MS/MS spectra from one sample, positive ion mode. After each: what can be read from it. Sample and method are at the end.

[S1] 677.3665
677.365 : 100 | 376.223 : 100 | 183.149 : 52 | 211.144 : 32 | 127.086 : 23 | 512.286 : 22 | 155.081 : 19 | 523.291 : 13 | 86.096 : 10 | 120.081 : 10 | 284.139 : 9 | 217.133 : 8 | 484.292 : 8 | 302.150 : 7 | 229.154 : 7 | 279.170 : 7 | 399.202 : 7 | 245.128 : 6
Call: C36H49N6O7+; most likely C36H48N6O7 as [M+H]+. No structure assigned. Class: Polypeptides. (p = 0.98). Observed at 8.9 min.
Assigned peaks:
  677.365: C36H49N6O7+ precursor
  523.291: C29H39N4O5+
  512.286: C27H38N5O5+
  484.292: C26H38N5O4+
  399.202: C21H27N4O4+
  376.223: C20H30N3O4+
  302.150: C16H20N3O3+
  284.139: C16H18N3O2+
  279.170: C15H23N2O3+
  245.128: C14H17N2O2+
  229.154: C11H21N2O3+
  217.133: C13H17N2O+
  211.144: C11H19N2O2+
  183.149: C10H19N2O+
  155.081: C7H11N2O2+
  127.086: C6H11N2O+
  120.081: C8H10N+
  86.096: C5H12N+

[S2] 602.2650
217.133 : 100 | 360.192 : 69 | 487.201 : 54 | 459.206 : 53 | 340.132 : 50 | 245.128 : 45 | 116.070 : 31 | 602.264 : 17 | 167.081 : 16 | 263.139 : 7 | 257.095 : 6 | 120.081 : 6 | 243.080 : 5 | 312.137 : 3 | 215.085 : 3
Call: C29H40N5O7S+; most likely C29H39N5O7S as [M+H]+. No structure assigned. (p = 0.99). Observed at 9.4 min.
Assigned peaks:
  602.264: C29H40N5O7S+ precursor
  487.201: C24H31N4O5S+
  459.206: C23H31N4O4S+
  340.132: C15H22N3O4S+
  263.139: C14H19N2O3+
  245.128: C14H17N2O2+
  217.133: C13H17N2O+
  167.081: C8H11N2O2+
  120.081: C8H10N+
  116.070: C5H10NO2+
Chance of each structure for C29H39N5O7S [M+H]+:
  CSCCC(NC(=O)C1CCC(=O)N1)C(=O)N1CCCC1C(=O)NC(Cc1ccccc1)C(=O)N1CCCC1C(=O)O (in silico) (0.22)
  something else (0.78)

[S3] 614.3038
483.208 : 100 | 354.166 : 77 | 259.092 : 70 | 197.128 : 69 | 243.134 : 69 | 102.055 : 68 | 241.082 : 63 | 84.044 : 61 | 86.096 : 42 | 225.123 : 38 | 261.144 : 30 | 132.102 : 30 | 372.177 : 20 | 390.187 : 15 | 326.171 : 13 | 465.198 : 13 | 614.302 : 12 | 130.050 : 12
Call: C27H44N5O11+; most likely C27H43N5O11 as [M+H]+. No structure assigned. Class: Polypeptides. (p = 0.94). Observed at 8.4 min.
Assigned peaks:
  614.302: C27H44N5O11+ precursor
  483.208: C21H31N4O9+
  465.198: C21H29N4O8+
  390.187: C16H28N3O8+
  372.177: C16H26N3O7+
  354.166: C16H24N3O6+
  326.171: C15H24N3O5+
  261.144: C11H21N2O5+
  259.092: C10H15N2O6+
  243.134: C11H19N2O4+
  241.082: C10H13N2O5+
  225.123: C11H17N2O3+
  197.128: C10H17N2O2+
  132.102: C6H14NO2+
  130.050: C5H8NO3+
  102.055: C4H8NO2+
  86.096: C5H12N+
  84.044: C4H6NO+
Chance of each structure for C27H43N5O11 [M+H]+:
  CC(C)CC(NC(=O)C(CCC(=O)O)NC(=O)C(CCC(=O)O)NC(=O)C(CC(C)C)NC(=O)C1CCC(=O)N1)C(=O)O (in silico) (0.11)
  CCC(C)C(NC(=O)C(CCC(=O)O)NC(=O)C(CCC(=O)O)NC(=O)C(NC(=O)C1CCC(=O)N1)C(C)CC)C(=O)O (in silico) (0.05)
  something else (0.84)

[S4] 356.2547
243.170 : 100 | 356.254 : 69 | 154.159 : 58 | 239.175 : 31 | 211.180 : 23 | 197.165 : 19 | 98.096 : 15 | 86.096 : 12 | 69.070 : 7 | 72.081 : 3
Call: C18H34N3O4+; most likely C18H33N3O4 as [M+H]+. No structure assigned. Class: Carboxylic acids and derivatives. (p = 0.80). Observed at 9.1 min.
Assigned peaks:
  356.254: C18H34N3O4+ precursor
  243.170: C12H23N2O3+
  239.175: C13H23N2O2+
  211.180: C12H23N2O+
  197.165: C11H21N2O+
  154.159: C10H20N+
  98.096: C6H12N+
  86.096: C5H12N+
  69.070: C5H9+

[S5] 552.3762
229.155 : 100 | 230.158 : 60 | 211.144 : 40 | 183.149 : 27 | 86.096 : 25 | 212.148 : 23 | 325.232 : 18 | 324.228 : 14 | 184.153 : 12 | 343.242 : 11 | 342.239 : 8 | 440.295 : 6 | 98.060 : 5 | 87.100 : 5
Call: C28H50N5O6+; most likely C28H49N5O6 as [M+H]+. No structure assigned. Class: Carboxylic acids and derivatives. (p = 0.98). Observed at 8.2 min.
Assigned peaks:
  342.239: C17H32N3O4+
  324.228: C17H30N3O3+
  229.155: C11H21N2O3+
  211.144: C11H19N2O2+
  183.149: C10H19N2O+
  98.060: C5H8NO+
  86.096: C5H12N+
Chance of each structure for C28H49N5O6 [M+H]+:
  CCC(C)C(N)C(=O)N1CCCC1C(=O)NC(C(=O)N1CCCC1C(=O)NC(C(=O)O)C(C)CC)C(C)CC (in silico) (0.13)
  CC(C)CC(N)C(=O)N1CCCC1C(=O)NC(CC(C)C)C(=O)N1CCCC1C(=O)NC(CC(C)C)C(=O)O (0.05)
  something else (0.82)

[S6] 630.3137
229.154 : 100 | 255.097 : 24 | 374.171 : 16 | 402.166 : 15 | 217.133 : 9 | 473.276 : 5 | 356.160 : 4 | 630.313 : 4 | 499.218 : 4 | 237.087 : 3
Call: C31H44N5O9+; most likely C31H43N5O9 as [M+H]+. No structure assigned. (p = 1.00). Observed at 9.8 min.
Assigned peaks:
  630.313: C31H44N5O9+ precursor
  473.276: C25H37N4O5+
  402.166: C20H24N3O6+
  374.171: C19H24N3O5+
  255.097: C11H15N2O5+
  229.154: C11H21N2O3+
  217.133: C13H17N2O+

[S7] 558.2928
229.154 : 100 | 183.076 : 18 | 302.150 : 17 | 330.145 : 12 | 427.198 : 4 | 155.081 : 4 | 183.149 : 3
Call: C28H40N5O7+; most likely C28H39N5O7 as [M+H]+. No structure assigned. Class: Polypeptides. (p = 0.96). Observed at 9.7 min.
Assigned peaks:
  427.198: C22H27N4O5+
  330.145: C17H20N3O4+
  302.150: C16H20N3O3+
  229.154: C11H21N2O3+
  183.076: C8H11N2O3+
Chance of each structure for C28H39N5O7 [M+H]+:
  CCC(C)C(NC(=O)C1CCCN1C(=O)C(Cc1ccccc1)NC(=O)C(C)NC(=O)C1CCC(=O)N1)C(=O)O (in silico) (0.10)
  CC(C)CC(NC(=O)C1CCCN1C(=O)C(Cc1ccccc1)NC(=O)C(C)NC(=O)C1CCC(=O)N1)C(=O)O (in silico) (0.06)
  something else (0.84)

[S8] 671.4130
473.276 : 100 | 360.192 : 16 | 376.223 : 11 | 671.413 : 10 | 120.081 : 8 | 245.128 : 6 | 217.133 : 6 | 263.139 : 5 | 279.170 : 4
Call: C35H55N6O7+; most likely C35H54N6O7 as [M+H]+. No structure assigned. Class: Polypeptides. (p = 1.00). Observed at 8.2 min.
Assigned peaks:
  671.413: C35H55N6O7+ precursor
  473.276: C25H37N4O5+
  376.223: C20H30N3O4+
  360.192: C19H26N3O4+
  279.170: C15H23N2O3+
  263.139: C14H19N2O3+
  245.128: C14H17N2O2+
  217.133: C13H17N2O+
  120.081: C8H10N+
Chance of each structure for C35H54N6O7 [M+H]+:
  CC(C)CC(NC(=O)C(Cc1ccccc1)NC(=O)C1CCCN1C(=O)C1CCCN1C(=O)C(NC(=O)C(N)C(C)C)C(C)C)C(=O)O (0.47)
  CCC(C)C(NC(=O)C(Cc1ccccc1)NC(=O)C1CCCN1C(=O)C1CCCN1C(=O)C(NC(=O)C(N)C(C)C)C(C)C)C(=O)O (in silico) (0.03)
  something else (0.50)

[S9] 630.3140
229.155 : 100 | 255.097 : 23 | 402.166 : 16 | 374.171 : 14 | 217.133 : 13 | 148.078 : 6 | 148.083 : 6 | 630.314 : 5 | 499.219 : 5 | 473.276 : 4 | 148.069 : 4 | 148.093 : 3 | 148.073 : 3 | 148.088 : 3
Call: C31H44N5O9+; most likely C31H43N5O9 as [M+H]+. No structure assigned. (p = 0.98). Observed at 9.8 min.
Assigned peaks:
  630.314: C31H44N5O9+ precursor
  499.219: C25H31N4O7+
  402.166: C20H24N3O6+
  374.171: C19H24N3O5+
  255.097: C11H15N2O5+
  229.155: C11H21N2O3+
  217.133: C13H17N2O+

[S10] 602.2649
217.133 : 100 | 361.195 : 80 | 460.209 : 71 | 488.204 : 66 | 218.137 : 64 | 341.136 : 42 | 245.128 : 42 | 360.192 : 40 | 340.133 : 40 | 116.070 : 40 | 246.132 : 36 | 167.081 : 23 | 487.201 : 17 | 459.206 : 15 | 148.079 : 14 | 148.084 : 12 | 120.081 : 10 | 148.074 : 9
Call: C29H40N5O7S+; most likely C29H39N5O7S as [M+H]+. No structure assigned. (p = 0.97). Observed at 9.3 min.
Assigned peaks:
  488.204: C27H28N4O5+•
  487.201: C24H31N4O5S+
  459.206: C23H31N4O4S+
  360.192: C19H26N3O4+
  340.133: C15H22N3O4S+
  246.132: C15H20NS+
  245.128: C14H17N2O2+
  217.133: C13H17N2O+
  167.081: C8H11N2O2+
  120.081: C8H10N+
  116.070: C5H10NO2+
Chance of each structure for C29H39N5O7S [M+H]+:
  CSCCC(NC(=O)C1CCC(=O)N1)C(=O)N1CCCC1C(=O)NC(Cc1ccccc1)C(=O)N1CCCC1C(=O)O (in silico) (0.16)
  something else (0.84)

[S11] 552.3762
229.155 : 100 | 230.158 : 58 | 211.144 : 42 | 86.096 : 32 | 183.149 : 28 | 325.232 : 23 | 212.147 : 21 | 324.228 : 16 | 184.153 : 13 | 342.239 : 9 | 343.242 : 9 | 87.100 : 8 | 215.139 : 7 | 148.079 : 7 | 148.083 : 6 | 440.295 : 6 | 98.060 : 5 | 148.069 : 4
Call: C28H50N5O6+; most likely C28H49N5O6 as [M+H]+. No structure assigned. Class: Carboxylic acids and derivatives. (p = 0.98). Observed at 8.3 min.
Assigned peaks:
  342.239: C17H32N3O4+
  324.228: C17H30N3O3+
  229.155: C11H21N2O3+
  215.139: C10H19N2O3+
  211.144: C11H19N2O2+
  183.149: C10H19N2O+
  98.060: C5H8NO+
  86.096: C5H12N+
Chance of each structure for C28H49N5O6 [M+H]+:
  CCC(C)C(N)C(=O)N1CCCC1C(=O)NC(C(=O)N1CCCC1C(=O)NC(C(=O)O)C(C)CC)C(C)CC (in silico) (0.13)
  CC(C)CC(N)C(=O)N1CCCC1C(=O)NC(CC(C)C)C(=O)N1CCCC1C(=O)NC(CC(C)C)C(=O)O (0.05)
  something else (0.82)

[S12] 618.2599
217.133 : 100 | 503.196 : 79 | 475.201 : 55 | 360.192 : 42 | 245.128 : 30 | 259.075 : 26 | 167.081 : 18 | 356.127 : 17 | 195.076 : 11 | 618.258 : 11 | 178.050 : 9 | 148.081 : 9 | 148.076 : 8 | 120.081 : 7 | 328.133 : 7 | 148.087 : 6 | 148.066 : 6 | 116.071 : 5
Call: C29H40N5O8S+; most likely C29H39N5O8S as [M+H]+. No structure assigned. Class: Polypeptides. (p = 0.93). Observed at 9.3 min.
Assigned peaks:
  618.258: C29H40N5O8S+ precursor
  503.196: C24H31N4O6S+
  475.201: C23H31N4O5S+
  356.127: C15H22N3O5S+
  245.128: C14H17N2O2+
  217.133: C13H17N2O+
  195.076: C9H11N2O3+
  178.050: C9H8NO3+
  167.081: C8H11N2O2+
  120.081: C8H10N+
  116.071: C5H10NO2+
Chance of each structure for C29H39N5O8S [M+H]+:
  CS(=O)CCC(NC(=O)C1CCC(=O)N1)C(=O)N1CCCC1C(=O)NC(Cc1ccccc1)C(=O)N1CCCC1C(=O)O (in silico) (0.12)
  something else (0.88)

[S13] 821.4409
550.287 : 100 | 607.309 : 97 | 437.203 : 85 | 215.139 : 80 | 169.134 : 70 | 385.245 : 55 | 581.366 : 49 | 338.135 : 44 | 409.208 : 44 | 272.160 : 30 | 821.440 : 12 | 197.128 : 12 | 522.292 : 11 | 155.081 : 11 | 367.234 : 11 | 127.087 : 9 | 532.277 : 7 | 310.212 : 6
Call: C38H61N8O12+; most likely C38H60N8O12 as [M+H]+. No structure assigned. Class: Polypeptides. (p = 0.92). Observed at 8.5 min.
Assigned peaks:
  821.440: C38H61N8O12+ precursor
  607.309: C28H43N6O9+
  581.366: C28H49N6O7+
  550.287: C26H40N5O8+
  532.277: C26H38N5O7+
  522.292: C25H40N5O7+
  310.212: C16H28N3O3+
  272.160: C12H22N3O4+
  215.139: C10H19N2O3+
  197.128: C10H17N2O2+
  169.134: C9H17N2O+
  155.081: C7H11N2O2+
  127.087: C6H11N2O+
Chance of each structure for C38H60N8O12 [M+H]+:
  CC(C)CC(NC(=O)C(NC(=O)C1CCCN1C(=O)C(CCC(=O)O)NC(=O)C1CCC(=O)N1)C(C)C)C(=O)NCC(=O)N1CCCC1C(=O)NC(C(=O)O)C(C)C (in silico) (0.17)
  something else (0.83)

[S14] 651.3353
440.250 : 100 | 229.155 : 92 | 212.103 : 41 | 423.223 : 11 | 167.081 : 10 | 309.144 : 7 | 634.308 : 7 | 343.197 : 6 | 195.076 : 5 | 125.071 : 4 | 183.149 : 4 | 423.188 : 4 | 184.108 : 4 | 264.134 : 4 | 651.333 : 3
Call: C30H47N6O10+; most likely C30H46N6O10 as [M+H]+. No structure assigned. (p = 0.97). Observed at 9.4 min.
Assigned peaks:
  651.333: C30H47N6O10+ precursor
  634.308: C30H44N5O10+ (NH3 lost)
  440.250: C20H34N5O6+
  423.223: C20H31N4O6+
  423.188: C19H27N4O7+
  343.197: C15H27N4O5+
  309.144: C15H21N2O5+
  229.155: C11H21N2O3+
  212.103: C9H14N3O3+
  195.076: C9H11N2O3+
  183.149: C10H19N2O+
  167.081: C8H11N2O2+
  125.071: C6H9N2O+

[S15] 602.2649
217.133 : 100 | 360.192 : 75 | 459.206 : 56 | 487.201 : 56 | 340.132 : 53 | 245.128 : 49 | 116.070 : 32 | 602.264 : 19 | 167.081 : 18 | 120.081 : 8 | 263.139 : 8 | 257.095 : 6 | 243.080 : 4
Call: C29H40N5O7S+; most likely C29H39N5O7S as [M+H]+. No structure assigned. (p = 0.99). Observed at 9.3 min.
Assigned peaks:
  602.264: C29H40N5O7S+ precursor
  487.201: C24H31N4O5S+
  459.206: C23H31N4O4S+
  340.132: C15H22N3O4S+
  263.139: C14H19N2O3+
  245.128: C14H17N2O2+
  217.133: C13H17N2O+
  167.081: C8H11N2O2+
  120.081: C8H10N+
  116.070: C5H10NO2+
Chance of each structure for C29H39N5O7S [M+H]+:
  CSCCC(NC(=O)C1CCC(=O)N1)C(=O)N1CCCC1C(=O)NC(Cc1ccccc1)C(=O)N1CCCC1C(=O)O (in silico) (0.22)
  something else (0.78)

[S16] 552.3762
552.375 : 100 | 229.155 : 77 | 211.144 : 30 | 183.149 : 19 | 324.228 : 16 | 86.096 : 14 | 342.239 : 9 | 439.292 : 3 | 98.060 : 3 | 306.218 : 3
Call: C28H50N5O6+; most likely C28H49N5O6 as [M+H]+. No structure assigned. Class: Carboxylic acids and derivatives. (p = 1.00). Observed at 8.2 min.
Assigned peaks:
  552.375: C28H50N5O6+ precursor
  439.292: C22H39N4O5+
  342.239: C17H32N3O4+
  324.228: C17H30N3O3+
  229.155: C11H21N2O3+
  211.144: C11H19N2O2+
  183.149: C10H19N2O+
  98.060: C5H8NO+
  86.096: C5H12N+
Chance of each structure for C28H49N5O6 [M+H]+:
  CC(C)CC(N)C(=O)N1CCCC1C(=O)NC(CC(C)C)C(=O)N1CCCC1C(=O)NC(CC(C)C)C(=O)O (0.33)
  CCC(C)C(N)C(=O)N1CCCC1C(=O)NC(C(=O)N1CCCC1C(=O)NC(C(=O)O)C(C)CC)C(C)CC (in silico) (0.10)
  something else (0.57)

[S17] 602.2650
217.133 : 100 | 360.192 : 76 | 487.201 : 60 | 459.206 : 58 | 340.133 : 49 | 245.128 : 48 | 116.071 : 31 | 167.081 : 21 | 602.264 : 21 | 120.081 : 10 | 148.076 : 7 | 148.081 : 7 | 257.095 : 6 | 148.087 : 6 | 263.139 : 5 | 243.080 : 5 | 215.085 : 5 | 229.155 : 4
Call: C29H40N5O7S+; most likely C29H39N5O7S as [M+H]+. No structure assigned. (p = 0.97). Observed at 9.2 min.
Assigned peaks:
  602.264: C29H40N5O7S+ precursor
  487.201: C24H31N4O5S+
  459.206: C23H31N4O4S+
  340.133: C15H22N3O4S+
  263.139: C14H19N2O3+
  245.128: C14H17N2O2+
  229.155: C11H21N2O3+
  217.133: C13H17N2O+
  167.081: C8H11N2O2+
  120.081: C8H10N+
  116.071: C5H10NO2+
Chance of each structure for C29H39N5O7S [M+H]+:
  CSCCC(NC(=O)C1CCC(=O)N1)C(=O)N1CCCC1C(=O)NC(Cc1ccccc1)C(=O)N1CCCC1C(=O)O (in silico) (0.22)
  something else (0.78)

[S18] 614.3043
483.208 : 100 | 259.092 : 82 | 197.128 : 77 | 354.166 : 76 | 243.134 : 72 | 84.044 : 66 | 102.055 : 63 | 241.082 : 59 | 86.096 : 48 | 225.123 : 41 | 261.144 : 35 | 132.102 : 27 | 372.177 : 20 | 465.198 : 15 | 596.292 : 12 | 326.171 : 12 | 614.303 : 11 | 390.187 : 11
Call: C27H44N5O11+; most likely C27H43N5O11 as [M+H]+. No structure assigned. Class: Polypeptides. (p = 0.94). Observed at 8.3 min.
Assigned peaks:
  614.303: C27H44N5O11+ precursor
  596.292: C27H42N5O10+ (H2O lost)
  483.208: C21H31N4O9+
  465.198: C21H29N4O8+
  390.187: C16H28N3O8+
  372.177: C16H26N3O7+
  354.166: C16H24N3O6+
  326.171: C15H24N3O5+
  261.144: C11H21N2O5+
  259.092: C10H15N2O6+
  243.134: C11H19N2O4+
  241.082: C10H13N2O5+
  225.123: C11H17N2O3+
  197.128: C10H17N2O2+
  132.102: C6H14NO2+
  102.055: C4H8NO2+
  86.096: C5H12N+
  84.044: C4H6NO+
Chance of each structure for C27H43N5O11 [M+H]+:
  CC(C)CC(NC(=O)C(CCC(=O)O)NC(=O)C(CCC(=O)O)NC(=O)C(CC(C)C)NC(=O)C1CCC(=O)N1)C(=O)O (in silico) (0.11)
  CCC(C)C(NC(=O)C(CCC(=O)O)NC(=O)C(CCC(=O)O)NC(=O)C(NC(=O)C1CCC(=O)N1)C(C)CC)C(=O)O (in silico) (0.05)
  something else (0.84)

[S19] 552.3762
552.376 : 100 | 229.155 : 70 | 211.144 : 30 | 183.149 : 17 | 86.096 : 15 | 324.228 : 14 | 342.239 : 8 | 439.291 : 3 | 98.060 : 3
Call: C28H50N5O6+; most likely C28H49N5O6 as [M+H]+. No structure assigned. Class: Carboxylic acids and derivatives. (p = 1.00). Observed at 8.3 min.
Assigned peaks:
  552.376: C28H50N5O6+ precursor
  342.239: C17H32N3O4+
  324.228: C17H30N3O3+
  229.155: C11H21N2O3+
  211.144: C11H19N2O2+
  183.149: C10H19N2O+
  86.096: C5H12N+
Chance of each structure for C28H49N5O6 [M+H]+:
  CC(C)CC(N)C(=O)N1CCCC1C(=O)NC(CC(C)C)C(=O)N1CCCC1C(=O)NC(CC(C)C)C(=O)O (0.33)
  CCC(C)C(N)C(=O)N1CCCC1C(=O)NC(C(=O)N1CCCC1C(=O)NC(C(=O)O)C(C)CC)C(C)CC (in silico) (0.10)
  something else (0.57)

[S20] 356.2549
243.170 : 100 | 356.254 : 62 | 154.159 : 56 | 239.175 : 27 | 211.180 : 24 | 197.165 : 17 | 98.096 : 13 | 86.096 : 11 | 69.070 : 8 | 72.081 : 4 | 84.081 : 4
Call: C18H34N3O4+; most likely C18H33N3O4 as [M+H]+. No structure assigned. Class: Carboxylic acids and derivatives. (p = 0.80). Observed at 8.8 min.
Assigned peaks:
  356.254: C18H34N3O4+ precursor
  243.170: C12H23N2O3+
  239.175: C13H23N2O2+
  211.180: C12H23N2O+
  197.165: C11H21N2O+
  154.159: C10H20N+
  98.096: C6H12N+
  86.096: C5H12N+
  72.081: C4H10N+
  69.070: C5H9+

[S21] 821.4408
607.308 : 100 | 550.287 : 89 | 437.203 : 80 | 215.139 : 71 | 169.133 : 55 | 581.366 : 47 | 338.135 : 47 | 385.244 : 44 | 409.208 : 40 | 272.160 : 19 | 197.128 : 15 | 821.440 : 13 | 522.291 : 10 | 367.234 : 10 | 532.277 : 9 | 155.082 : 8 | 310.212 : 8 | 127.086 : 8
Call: C38H61N8O12+; most likely C38H60N8O12 as [M+H]+. No structure assigned. Class: Polypeptides. (p = 0.90). Observed at 8.7 min.
Assigned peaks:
  821.440: C38H61N8O12+ precursor
  607.308: C28H43N6O9+
  550.287: C26H40N5O8+
  338.135: C15H20N3O6+
  310.212: C16H28N3O3+
  272.160: C12H22N3O4+
  215.139: C10H19N2O3+
  197.128: C10H17N2O2+
  169.133: C9H17N2O+
  155.082: C7H11N2O2+
  127.086: C6H11N2O+
Chance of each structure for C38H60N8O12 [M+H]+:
  CC(C)CC(NC(=O)C(NC(=O)C1CCCN1C(=O)C(CCC(=O)O)NC(=O)C1CCC(=O)N1)C(C)C)C(=O)NCC(=O)N1CCCC1C(=O)NC(C(=O)O)C(C)C (in silico) (0.17)
  something else (0.83)

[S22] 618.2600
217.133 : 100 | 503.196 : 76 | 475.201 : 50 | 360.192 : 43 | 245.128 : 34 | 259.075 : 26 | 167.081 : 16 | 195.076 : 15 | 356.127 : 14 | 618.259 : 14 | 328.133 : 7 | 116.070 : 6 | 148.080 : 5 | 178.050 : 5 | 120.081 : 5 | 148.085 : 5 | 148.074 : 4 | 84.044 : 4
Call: C29H40N5O8S+; most likely C29H39N5O8S as [M+H]+. No structure assigned. Class: Polypeptides. (p = 0.94). Observed at 9.3 min.
Assigned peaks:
  618.259: C29H40N5O8S+ precursor
  503.196: C24H31N4O6S+
  475.201: C23H31N4O5S+
  356.127: C15H22N3O5S+
  245.128: C14H17N2O2+
  217.133: C13H17N2O+
  195.076: C9H11N2O3+
  178.050: C9H8NO3+
  167.081: C8H11N2O2+
  120.081: C8H10N+
  116.070: C5H10NO2+
Chance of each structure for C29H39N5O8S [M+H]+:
  CS(=O)CCC(NC(=O)C1CCC(=O)N1)C(=O)N1CCCC1C(=O)NC(Cc1ccccc1)C(=O)N1CCCC1C(=O)O (in silico) (0.12)
  something else (0.88)

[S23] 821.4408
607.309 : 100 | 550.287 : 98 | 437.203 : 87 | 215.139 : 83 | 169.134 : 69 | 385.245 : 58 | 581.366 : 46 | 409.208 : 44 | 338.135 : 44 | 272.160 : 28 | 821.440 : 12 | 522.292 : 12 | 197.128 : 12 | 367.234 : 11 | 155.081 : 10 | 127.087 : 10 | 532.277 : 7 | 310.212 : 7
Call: C38H61N8O12+; most likely C38H60N8O12 as [M+H]+. No structure assigned. (p = 0.91). Observed at 8.6 min.
Assigned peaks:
  821.440: C38H61N8O12+ precursor
  607.309: C28H43N6O9+
  581.366: C28H49N6O7+
  550.287: C26H40N5O8+
  532.277: C26H38N5O7+
  522.292: C25H40N5O7+
  310.212: C16H28N3O3+
  272.160: C12H22N3O4+
  215.139: C10H19N2O3+
  197.128: C10H17N2O2+
  169.134: C9H17N2O+
  155.081: C7H11N2O2+
  127.087: C6H11N2O+
Chance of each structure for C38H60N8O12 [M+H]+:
  CC(C)CC(NC(=O)C(NC(=O)C1CCCN1C(=O)C(CCC(=O)O)NC(=O)C1CCC(=O)N1)C(C)C)C(=O)NCC(=O)N1CCCC1C(=O)NC(C(=O)O)C(C)C (in silico) (0.20)
  something else (0.80)

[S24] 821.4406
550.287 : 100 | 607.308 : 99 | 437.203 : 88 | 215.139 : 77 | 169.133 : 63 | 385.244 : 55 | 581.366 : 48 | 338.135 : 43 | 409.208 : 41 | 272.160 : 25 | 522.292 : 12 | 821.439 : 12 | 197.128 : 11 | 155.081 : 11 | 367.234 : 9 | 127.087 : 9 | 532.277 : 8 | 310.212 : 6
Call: C38H61N8O12+; most likely C38H60N8O12 as [M+H]+. No structure assigned. Class: Polypeptides. (p = 0.92). Observed at 8.6 min.
Assigned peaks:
  821.439: C38H61N8O12+ precursor
  607.308: C28H43N6O9+
  581.366: C28H49N6O7+
  550.287: C26H40N5O8+
  532.277: C26H38N5O7+
  522.292: C25H40N5O7+
  338.135: C15H20N3O6+
  310.212: C16H28N3O3+
  272.160: C12H22N3O4+
  215.139: C10H19N2O3+
  197.128: C10H17N2O2+
  169.133: C9H17N2O+
  155.081: C7H11N2O2+
  127.087: C6H11N2O+
Chance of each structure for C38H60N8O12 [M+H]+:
  CC(C)CC(NC(=O)C(NC(=O)C1CCCN1C(=O)C(CCC(=O)O)NC(=O)C1CCC(=O)N1)C(C)C)C(=O)NCC(=O)N1CCCC1C(=O)NC(C(=O)O)C(C)C (in silico) (0.17)
  something else (0.83)

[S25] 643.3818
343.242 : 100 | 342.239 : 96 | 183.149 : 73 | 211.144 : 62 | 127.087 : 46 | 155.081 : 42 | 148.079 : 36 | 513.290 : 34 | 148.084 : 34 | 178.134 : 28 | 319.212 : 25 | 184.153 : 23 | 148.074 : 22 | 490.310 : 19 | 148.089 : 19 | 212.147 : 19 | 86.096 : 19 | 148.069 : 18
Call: C33H51N6O7+; most likely C33H50N6O7 as [M+H]+. No structure assigned. Class: Polypeptides. (p = 0.93). Observed at 8.7 min.
Assigned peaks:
  490.310: C21H42N6O7+•
  343.242: C26H31+
  342.239: C17H32N3O4+
  319.212: C17H27N4O2+
  211.144: C11H19N2O2+
  183.149: C10H19N2O+
  178.134: C10H16N3+
  155.081: C7H11N2O2+
  127.087: C6H11N2O+
  86.096: C5H12N+
Chance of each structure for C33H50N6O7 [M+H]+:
  CCC(C)C(NC(=O)C1CCCN1C(=O)C(Cc1ccccc1)NC(=O)C1CCCN1C(=O)CN)C(=O)NC(CC(C)C)C(=O)O (0.14)
  CCC(C)C(NC(=O)C(NC(=O)C1CCCN1C(=O)C(Cc1ccccc1)NC(=O)C1CCCN1C(=O)CN)C(C)CC)C(=O)O (0.08)
  CC(C)CC(NC(=O)C(CC(C)C)NC(=O)C1CCCN1C(=O)C(Cc1ccccc1)NC(=O)C1CCCN1C(=O)CN)C(=O)O (in silico) (0.03)
  something else (0.75)

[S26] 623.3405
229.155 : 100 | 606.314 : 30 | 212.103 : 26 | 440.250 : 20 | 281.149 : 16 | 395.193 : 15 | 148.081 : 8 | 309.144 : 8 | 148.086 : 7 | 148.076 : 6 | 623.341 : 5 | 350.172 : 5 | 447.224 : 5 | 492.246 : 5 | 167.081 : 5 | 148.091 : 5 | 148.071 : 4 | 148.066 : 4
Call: C29H47N6O9+; most likely C29H46N6O9 as [M+H]+. No structure assigned. (p = 0.96). Observed at 9.9 min.
Assigned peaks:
  623.341: C29H47N6O9+ precursor
  606.314: C29H44N5O9+ (NH3 lost)
  447.224: C22H31N4O6+
  440.250: C20H34N5O6+
  395.193: C18H27N4O6+
  309.144: C15H21N2O5+
  281.149: C14H21N2O4+
  229.155: C11H21N2O3+
  212.103: C9H14N3O3+
  167.081: C8H11N2O2+

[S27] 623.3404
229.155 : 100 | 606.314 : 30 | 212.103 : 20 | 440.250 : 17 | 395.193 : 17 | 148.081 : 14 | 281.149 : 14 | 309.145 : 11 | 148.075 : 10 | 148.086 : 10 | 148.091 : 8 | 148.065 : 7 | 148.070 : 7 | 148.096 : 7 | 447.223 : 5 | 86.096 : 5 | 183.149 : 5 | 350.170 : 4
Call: C29H47N6O9+; most likely C29H46N6O9 as [M+H]+. No structure assigned. (p = 0.94). Observed at 9.8 min.
Assigned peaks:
  606.314: C29H44N5O9+ (NH3 lost)
  447.223: C22H31N4O6+
  440.250: C20H34N5O6+
  395.193: C18H27N4O6+
  350.170: C17H24N3O5+
  309.145: C15H21N2O5+
  281.149: C14H21N2O4+
  229.155: C11H21N2O3+
  212.103: C9H14N3O3+
  183.149: C10H19N2O+
  86.096: C5H12N+

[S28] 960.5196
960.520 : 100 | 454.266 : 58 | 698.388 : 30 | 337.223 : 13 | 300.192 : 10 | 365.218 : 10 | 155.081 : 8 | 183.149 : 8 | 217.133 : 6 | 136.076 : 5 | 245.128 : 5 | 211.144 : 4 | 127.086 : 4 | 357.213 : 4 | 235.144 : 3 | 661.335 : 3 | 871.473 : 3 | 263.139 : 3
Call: C49H70N9O11+; most likely C49H69N9O11 as [M+H]+. No structure assigned. Class: Carboxylic acids and derivatives. (p = 0.93). Observed at 8.0 min.
Assigned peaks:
  960.520: C49H70N9O11+ precursor
  357.213: C16H29N4O5+
  337.223: C17H29N4O3+
  300.192: C14H26N3O4+
  263.139: C14H19N2O3+
  245.128: C14H17N2O2+
  235.144: C13H19N2O2+
  217.133: C13H17N2O+
  211.144: C11H19N2O2+
  183.149: C10H19N2O+
  155.081: C7H11N2O2+
  136.076: C8H10NO+
  127.086: C6H11N2O+

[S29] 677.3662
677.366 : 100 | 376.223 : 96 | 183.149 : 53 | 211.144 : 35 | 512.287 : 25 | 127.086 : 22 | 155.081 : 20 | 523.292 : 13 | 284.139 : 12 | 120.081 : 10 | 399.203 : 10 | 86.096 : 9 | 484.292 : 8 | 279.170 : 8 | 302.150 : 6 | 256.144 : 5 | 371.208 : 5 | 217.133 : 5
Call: C36H49N6O7+; most likely C36H48N6O7 as [M+H]+. No structure assigned. Class: Polypeptides. (p = 0.98). Observed at 9.0 min.
Assigned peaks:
  677.366: C36H49N6O7+ precursor
  523.292: C29H39N4O5+
  512.287: C27H38N5O5+
  484.292: C26H38N5O4+
  399.203: C21H27N4O4+
  376.223: C20H30N3O4+
  371.208: C20H27N4O3+
  302.150: C16H20N3O3+
  284.139: C16H18N3O2+
  279.170: C15H23N2O3+
  256.144: C15H18N3O+
  217.133: C13H17N2O+
  211.144: C11H19N2O2+
  183.149: C10H19N2O+
  155.081: C7H11N2O2+
  127.086: C6H11N2O+
  120.081: C8H10N+
  86.096: C5H12N+

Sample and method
Sample origin: Escherichia coli
MS platform: Orbitrap Fusion Lumos
Preparation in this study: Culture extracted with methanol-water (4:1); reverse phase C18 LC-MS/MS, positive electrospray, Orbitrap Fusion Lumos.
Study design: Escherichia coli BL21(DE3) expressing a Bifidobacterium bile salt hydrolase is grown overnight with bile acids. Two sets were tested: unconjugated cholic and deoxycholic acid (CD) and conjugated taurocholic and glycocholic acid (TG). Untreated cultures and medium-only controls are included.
Sample: treatment: untreated; material: bacterial culture; extract: methanol-water (4:1); method: C18 reverse phase, positive ESI, Orbitrap Fusion Lumos; strain: BL21(DE3); bile acid set: unconjugated (CD); genotype: expressing Bifidobacterium bile salt hydrolase
Data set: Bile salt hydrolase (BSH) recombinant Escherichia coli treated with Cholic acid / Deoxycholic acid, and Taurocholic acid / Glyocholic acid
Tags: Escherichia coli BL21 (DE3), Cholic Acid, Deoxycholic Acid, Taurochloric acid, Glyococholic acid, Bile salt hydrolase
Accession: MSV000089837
